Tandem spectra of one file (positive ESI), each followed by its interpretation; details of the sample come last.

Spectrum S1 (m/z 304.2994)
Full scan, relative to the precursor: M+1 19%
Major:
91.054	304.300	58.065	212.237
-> The ion is C21H38N+. Confidence 1.00. Retention time: 136 s. CE 50.
Annotated peaks: 58.065 C3H8N+; 91.054 C7H7+; 212.237 C14H30N+ (C7H8 lost); 304.300 C21H38N+ (precursor)

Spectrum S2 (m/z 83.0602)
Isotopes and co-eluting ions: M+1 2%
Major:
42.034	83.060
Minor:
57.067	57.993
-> The ion is C4H7N2+. Confidence 0.98. Retention time: 136 s. CE 50.
Annotated peaks: 42.034 C2H4N+ (C2H3N lost); 83.060 C4H7N2+ (precursor)

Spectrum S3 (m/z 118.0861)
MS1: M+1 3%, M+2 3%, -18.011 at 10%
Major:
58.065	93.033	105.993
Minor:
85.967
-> The ion is C5H12NO2+. Confidence 1.00. Retention time: 137 s. CE 50.
Annotated peaks: 58.065 C3H8N+ (C2H4O2 lost)

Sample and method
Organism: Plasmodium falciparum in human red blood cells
Acquired on: Thermo Orbitrap Exploris 240
Material: red blood cells
Health: infected
Strain: PfD7-GFP
Time: 8 h
Treatment: vehicle (DMSO)
Run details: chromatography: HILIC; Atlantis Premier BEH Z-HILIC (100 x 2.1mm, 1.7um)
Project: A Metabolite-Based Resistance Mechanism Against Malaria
